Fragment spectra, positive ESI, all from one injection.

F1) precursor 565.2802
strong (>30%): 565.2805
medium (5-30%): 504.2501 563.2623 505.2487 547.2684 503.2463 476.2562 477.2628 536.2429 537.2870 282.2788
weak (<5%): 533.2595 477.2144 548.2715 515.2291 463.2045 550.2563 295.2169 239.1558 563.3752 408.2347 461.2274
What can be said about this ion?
C27H34FN10O3+ fits the precursor and fragments; [M+H]+ of C27H33FN10O3. Structure not assigned. Observed at 477 s.
Annotated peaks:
  565.2805 = precursor
  550.2563 = C26H31FN10O3+•
  547.2684 = C27H32FN10O2+
  537.2870 = C26H34FN10O2+
  536.2429 = C25H29FN10O3+•
  505.2487 = C26H30FN8O2+
  504.2501 = C25H29FN10O+•
  477.2144 = C24H26FN8O2+
  476.2562 = C26H31FN7O+
  461.2274 = C23H27N9O2+•
  295.2169 = C20H27N2+
  239.1558 = C13H20FN2O+

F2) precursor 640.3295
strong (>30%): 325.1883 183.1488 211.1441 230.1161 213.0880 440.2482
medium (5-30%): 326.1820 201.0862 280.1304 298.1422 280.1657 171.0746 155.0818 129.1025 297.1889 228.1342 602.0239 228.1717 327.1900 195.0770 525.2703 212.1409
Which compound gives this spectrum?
C28H46N7O10+; most likely C28H45N7O10 as [M+H]+. No structure assigned. Likely class: Polypeptides. (p = 0.95). Observed at 156 s.
Annotated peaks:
  325.1883 = C15H25N4O4+
  298.1422 = C14H16N7O+
  297.1889 = C9H25N6O5+
  280.1657 = C14H22N3O3+
  230.1161 = C12H14N4O+•
  228.1717 = C11H22N3O2+
  228.1342 = C10H18N3O3+
  211.1441 = C11H19N2O2+
  195.0770 = C9H11N2O3+
  183.1488 = C10H19N2O+
  171.0746 = C5H9N5O2+•
  155.0818 = C7H11N2O2+
  129.1025 = C6H13N2O+

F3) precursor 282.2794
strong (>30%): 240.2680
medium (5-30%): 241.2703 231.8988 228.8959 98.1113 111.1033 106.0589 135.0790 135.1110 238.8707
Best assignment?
C18H36NO+; most likely C18H35NO as [M+H]+. No structure assigned. (p = 0.95). Observed at 736 s.
Annotated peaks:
  240.2680 = C16H34N+

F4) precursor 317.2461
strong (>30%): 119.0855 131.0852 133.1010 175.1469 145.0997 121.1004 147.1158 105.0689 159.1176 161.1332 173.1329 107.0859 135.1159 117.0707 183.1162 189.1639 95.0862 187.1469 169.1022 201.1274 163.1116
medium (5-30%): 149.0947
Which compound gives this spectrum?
Composition C21H33O2+; not identified further. (p = 1.00). Observed at 468 s.
Annotated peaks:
  201.1274 = C14H17O+
  189.1639 = C14H21+
  173.1329 = C13H17+
  169.1022 = C13H13+
  163.1116 = C11H15O+
  161.1332 = C12H17+
  159.1176 = C12H15+
  133.1010 = C10H13+
  131.0852 = C10H11+
  121.1004 = C9H13+
  119.0855 = C9H11+
  117.0707 = C9H9+
  107.0859 = C8H11+
  95.0862 = C7H11+

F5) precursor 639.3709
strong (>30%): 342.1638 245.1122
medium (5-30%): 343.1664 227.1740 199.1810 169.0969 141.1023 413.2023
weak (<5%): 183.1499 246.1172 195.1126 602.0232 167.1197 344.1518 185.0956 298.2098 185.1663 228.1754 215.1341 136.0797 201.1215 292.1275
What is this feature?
C30H51N6O9+; most likely C30H50N6O9 as [M+H]+. No structure assigned. Likely class: Polypeptides. (p = 0.94). Observed at 169 s.
Annotated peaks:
  413.2023 = C18H29N4O7+
  245.1122 = C8H15N5O4+•
  199.1810 = C11H23N2O+
  183.1499 = C10H19N2O+
  169.0969 = C8H13N2O2+
  141.1023 = C7H13N2O+

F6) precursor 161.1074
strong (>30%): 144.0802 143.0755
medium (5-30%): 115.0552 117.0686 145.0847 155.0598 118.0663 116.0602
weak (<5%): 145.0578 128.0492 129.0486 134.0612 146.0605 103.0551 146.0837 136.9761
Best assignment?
Composition C10H13N2+; not identified further. Another ion of the same compound would help confirm this. (p = 0.94). Observed at 69 s.
Annotated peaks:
  144.0802 = C10H10N+
  115.0552 = C9H7+

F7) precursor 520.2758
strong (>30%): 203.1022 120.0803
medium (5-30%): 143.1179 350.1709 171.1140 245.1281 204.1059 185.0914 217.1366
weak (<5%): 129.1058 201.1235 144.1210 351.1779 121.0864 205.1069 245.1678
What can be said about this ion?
C25H38N5O7+; most likely C25H37N5O7 as [M+H]+. No structure assigned. Likely class: Polypeptides. (p = 0.97). Observed at 172 s.
Annotated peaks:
  350.1709 = C17H24N3O5+
  245.1281 = C14H17N2O2+
  203.1022 = C8H15N2O4+
  185.0914 = C8H13N2O3+
  143.1179 = C7H15N2O+
  120.0803 = C8H10N+

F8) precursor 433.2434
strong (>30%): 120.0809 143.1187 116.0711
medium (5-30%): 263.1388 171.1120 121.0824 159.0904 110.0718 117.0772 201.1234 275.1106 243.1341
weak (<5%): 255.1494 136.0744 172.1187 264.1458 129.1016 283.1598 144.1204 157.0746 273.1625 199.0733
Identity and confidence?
C22H33N4O5+; most likely C22H32N4O5 as [M+H]+. No structure assigned. (p = 0.95). Observed at 186 s.
Annotated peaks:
  263.1388 = C14H19N2O3+
  255.1494 = C16H19N2O+
  243.1341 = C11H19N2O4+
  201.1234 = C9H17N2O3+
  171.1120 = C8H15N2O2+
  143.1187 = C7H15N2O+
  129.1016 = C6H13N2O+
  120.0809 = C8H10N+
  116.0711 = C5H10NO2+
  110.0718 = C5H8N3+

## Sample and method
Species named by the depositors: Coral
Acquired on: Q Exactive
Study: Coral Organelles
Keywords: Coral, non-targted metabolomics
Repository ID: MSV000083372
